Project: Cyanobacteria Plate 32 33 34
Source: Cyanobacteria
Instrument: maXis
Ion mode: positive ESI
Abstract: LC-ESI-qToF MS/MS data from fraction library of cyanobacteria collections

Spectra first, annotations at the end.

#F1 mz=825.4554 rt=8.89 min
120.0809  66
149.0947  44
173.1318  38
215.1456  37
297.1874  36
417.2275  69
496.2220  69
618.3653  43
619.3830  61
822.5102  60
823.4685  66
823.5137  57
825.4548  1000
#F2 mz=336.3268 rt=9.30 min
95.0847  96 (C7H11+)
107.0850  43 (C8H11+)
109.1012  77 (C8H13+)
111.0799  51 (C7H11O+)
119.0852  49 (C9H11+)
121.1008  60 (C9H13+)
123.1168  68 (C9H15+)
128.1068  66 (C7H14NO+)
133.0996  49
135.1161  86 (C10H15+)
137.1336  64
142.1233  48 (C8H16NO+ loss of C14H26)
147.1155  73
149.1322  45 (C11H17+ loss of C11H25NO)
161.1324  87 (C12H17+ loss of C10H25NO)
163.1476  42 (C12H19+ loss of C10H23NO)
165.1628  58 (C12H21+ loss of C10H21NO)
170.1542  56 (C10H20NO+ loss of C12H22)
175.1475  73 (C13H19+ loss of C9H23NO)
184.1685  54 (C11H22NO+ loss of C11H20)
198.1860  58 (C12H24NO+ loss of C10H18)
207.2111  49 (C15H27+ loss of C7H15NO)
212.2019  48 (C13H26NO+ loss of C9H16)
219.2117  51 (C16H27+ loss of C6H15NO)
221.2249  45 (C16H29+ loss of C6H13NO)
226.2154  40 (C14H28NO+ loss of C8H14)
235.2421  47 (C17H31+ loss of C5H11NO)
237.2209  51 (C16H29O+ loss of C6H13N)
240.2309  89 (C15H30NO+ loss of C7H12)
252.2312  41 (C16H30NO+ loss of C6H12)
254.2482  72 (C16H32NO+ loss of C6H10)
301.2879  240 (C22H37+ loss of H2O + NH3)
302.2913  80
319.3003  1000 (C22H39O+ loss of NH3)
320.3021  199
336.3261  675 (C22H42NO+ precursor)
#F3 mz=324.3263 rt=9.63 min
256.2646  594 (C16H34NO+ loss of C5H8)
289.2906  287 (C21H37+ loss of H2O + NH3)
307.2938  244
324.3263  1000 (C21H42NO+ precursor)
#F4 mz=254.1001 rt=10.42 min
112.0769  67
172.0975  1000 (C8H14NO3+ loss of C2H3NaO2)
173.1010  212
186.1145  57
194.0798  99 (C8H13NNaO3+ loss of C2H4O2)
254.1020  461 (C10H17NNaO5+ precursor)
#F5 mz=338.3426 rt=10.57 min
93.0701  22 (C7H9+)
95.0841  28
97.0641  24 (C6H9O+)
100.0769  28
107.0867  33
109.0999  36
111.0824  25
111.1154  34
114.0917  55 (C6H12NO+)
121.1006  39 (C9H13+)
125.1324  24 (C9H17+)
128.1070  35 (C7H14NO+)
135.1171  82 (C10H15+)
137.1367  19
142.1219  30 (C8H16NO+ loss of C14H28)
149.1327  67 (C11H17+ loss of C11H27NO)
156.1368  31
163.1487  31 (C12H19+ loss of C10H25NO)
170.1529  50 (C10H20NO+ loss of C12H24)
182.1621  21
184.1693  33 (C11H22NO+ loss of C11H22)
195.1716  20
198.1850  44 (C12H24NO+ loss of C10H20)
209.1918  19
212.2012  42 (C13H26NO+ loss of C9H18)
226.2167  45 (C14H28NO+ loss of C8H16)
233.2241  21
240.2310  41 (C15H30NO+ loss of C7H14)
254.2486  35 (C16H32NO+ loss of C6H12)
282.2799  30 (C18H36NO+ loss of C4H8)
284.2939  24 (C18H38NO+ loss of C4H6)
303.3052  140 (C22H39+ loss of H2O + NH3)
304.3089  27
321.3157  256 (C22H41O+ loss of NH3)
322.3177  59
338.3424  1000 (C22H44NO+ precursor)
#F6 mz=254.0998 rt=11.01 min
172.0969  1000 (C8H14NO3+ loss of C2H3NaO2)
173.0998  122
186.1098  34
194.0767  127
254.0995  259 (C10H17NNaO5+ precursor)
#F7 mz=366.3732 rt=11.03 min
95.0849  17 (C7H11+)
100.0742  17
107.0860  30 (C8H11+)
109.1005  14 (C8H13+)
111.0806  29 (C7H11O+)
111.1155  20
114.0922  20 (C6H12NO+)
121.1002  34 (C9H13+)
125.0956  14 (C8H13O+)
125.1316  15 (C9H17+)
128.1068  16 (C7H14NO+)
135.1167  28 (C10H15+)
142.1220  33 (C8H16NO+)
149.1317  34 (C11H17+)
156.1379  20 (C9H18NO+)
163.1472  21 (C12H19+)
170.1537  16 (C10H20NO+ loss of C14H28)
177.1635  14 (C13H21+ loss of C11H27NO)
184.1697  18 (C11H22NO+ loss of C13H26)
191.1792  16 (C14H23+ loss of C10H25NO)
198.1826  25
212.2008  26 (C13H26NO+ loss of C11H22)
226.2158  38 (C14H28NO+ loss of C10H20)
240.2316  27 (C15H30NO+ loss of C9H18)
254.2477  20 (C16H32NO+ loss of C8H16)
268.2613  28
279.2609  14
282.2753  31
283.2784  13
296.2960  21 (C19H38NO+ loss of C5H10)
310.3088  17 (C20H40NO+ loss of C4H8)
331.3356  64 (C24H43+ loss of H2O + NH3)
332.3358  18
349.3462  217 (C24H45O+ loss of NH3)
350.3499  56
366.3731  1000 (C24H48NO+ precursor)
#F8 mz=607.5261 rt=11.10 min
293.1823  70 (C17H23F2N2+)
323.2158  103 (C23H28F+)
351.2865  368 (C23H37F2+)
352.2866  81 (C19H35FN5+)
604.4307  52
605.4540  77
607.5273  1000 (C35H65F2N6+ precursor)
#F9 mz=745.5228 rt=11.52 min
133.0990  25
137.0992  17
137.1338  15
161.1330  18
179.1455  25
251.1615  147 (C13H24NaO3+)
252.1647  33
253.1751  14
255.2317  17
267.1954  38 (C16H27O3+)
291.1931  33 (C16H28NaO3+)
339.2194  15
432.3139  19
463.3477  22
464.3429  34
465.3508  15
495.3689  30 (C29H51O6+)
496.3675  43
496.4409  16
497.3786  18
517.3512  466
518.3522  160
519.3585  34
742.5252  15
742.5801  33
743.4963  36
743.5676  20
745.5234  1000 (C42H74NaO9+ precursor)
#F10 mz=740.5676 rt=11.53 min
95.0860  51 (C7H11+)
105.0734  51
115.1123  42 (C7H15O+)
119.0875  47
121.1019  129 (C9H13+)
123.0819  50
133.1011  46 (C10H13+)
135.1150  61
137.1326  54 (C10H17+)
161.1326  191 (C12H17+)
162.1409  34
165.1251  50
179.1421  193 (C12H19O+)
233.1898  48 (C16H25O+)
251.1609  90
253.1770  45
255.2329  65 (C16H31O2+)
256.2366  47
267.1920  173
299.2236  78
419.2802  36
431.3149  289
432.3195  78
463.3427  556 (C28H47O5+)
464.3454  176
465.3497  34
495.3681  1000 (C29H51O6+)
496.3729  236
497.3661  37
517.3465  276
691.5140  44 (C41H71O8+ loss of CH7NO)
738.5687  57
740.5695  157 (C42H78NO9+ precursor)
#F11 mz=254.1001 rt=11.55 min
172.0975  1000 (C8H14NO3+ loss of C2H3NaO2)
173.0980  107
174.0983  50
186.1118  79 (C9H16NO3+ loss of CHNaO2)
194.0776  107 (C8H13NNaO3+ loss of C2H4O2)
254.1001  296 (C10H17NNaO5+ precursor)
#F12 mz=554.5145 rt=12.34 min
100.0399  125 (C4H6NO2+)
118.0498  255 (C4H8NO3+)
240.2753  39
254.2827  52 (C17H36N+)
494.4943  254 (C32H64NO2+ loss of C2H4O2)
536.5026  1000 (C34H66NO3+ loss of H2O)
537.5073  310
538.5128  75
552.5046  51
552.6074  155
#F13 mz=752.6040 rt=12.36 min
233.1892  43 (C16H25O+)
277.2177  45 (C18H29O2+)
309.2799  1000 (C20H37O2+)
310.2829  212
332.2570  31
752.6046  406 (C44H82NO8+ precursor)

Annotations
F1 (825.4554): No annotation.
F2 (336.3268): Ion formula probably C22H42NO+.
F3 (324.3263): The ion is C21H42NO+.
Possible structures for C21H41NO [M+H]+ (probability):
- N-cyclopentylhexadecanamide, CCCCCCCCCCCCCCCC(=O)NC1CCCC1 (0.37)
- something else (0.63)
F4 (254.1001): Ion C10H17NNaO5+, likely [M+Na]+ of C10H17NO5; structure open. Likely class: Carboxylic acids and derivatives.
Possible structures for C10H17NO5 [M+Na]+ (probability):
- 2-[acetyl(2-acetyloxyethyl)amino]ethyl acetate, CC(=O)OCCN(CCOC(C)=O)C(C)=O (0.42)
- (2-acetamido-3-acetyloxybutyl) acetate, CC(=O)NC(COC(C)=O)C(C)OC(C)=O (0.04)
- CC(=O)OCC(COC(C)=O)N(C)C(C)=O (in silico) (0.03)
- something else (0.51)
F5 (338.3426): Ion C22H44NO+, likely [M+H]+ of C22H43NO; structure open. Likely class: Fatty Acyls.
F6 (254.0998): Ion C10H17NNaO5+, likely [M+Na]+ of C10H17NO5; structure open. Likely class: Carboxylic acids and derivatives.
Possible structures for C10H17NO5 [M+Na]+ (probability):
- 2-[acetyl(2-acetyloxyethyl)amino]ethyl acetate, CC(=O)OCCN(CCOC(C)=O)C(C)=O (0.42)
- (2-acetamido-3-acetyloxybutyl) acetate, CC(=O)NC(COC(C)=O)C(C)OC(C)=O (0.04)
- CC(=O)OCC(COC(C)=O)N(C)C(C)=O (in silico) (0.03)
- something else (0.51)
F7 (366.3732): The ion is C24H48NO+. Likely class: Fatty Acyls.
F8 (607.5261): Level 4: C35H65F2N6+.
F9 (745.5228): Ion C42H74NaO9+, likely [M+Na]+ of C42H74O9; structure open. Likely class: Glycerolipids.
F10 (740.5676): Ion C42H78NO9+, likely [M+NH4]+ of C42H74O9; structure open. Likely class: Glycerolipids. This ion alone may not settle the call.
F11 (254.1001): Ion C10H17NNaO5+, likely [M+Na]+ of C10H17NO5; structure open. Likely class: Carboxylic acids and derivatives.
Possible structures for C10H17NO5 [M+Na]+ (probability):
- 2-[acetyl(2-acetyloxyethyl)amino]ethyl acetate, CC(=O)OCCN(CCOC(C)=O)C(C)=O (0.42)
- (2-acetamido-3-acetyloxybutyl) acetate, CC(=O)NC(COC(C)=O)C(C)OC(C)=O (0.04)
- CC(=O)OCC(COC(C)=O)N(C)C(C)=O (in silico) (0.03)
- something else (0.51)
F12 (554.5145): Ion C34H68NO4+, likely [M+H]+ of C34H67NO4; structure open.
F13 (752.6040): Ion C44H82NO8+, likely [M+NH4]+ of C44H78O8; structure open. Likely class: Benzene and substituted derivatives.
Possible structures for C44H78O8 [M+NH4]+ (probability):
- CCCCCCCCC=CCCCCCCCC(=O)OCCOCCOCCOCCOCCOCCOc1ccc(CCCCCCCC)cc1 (in silico) (0.20)
- something else (0.80)
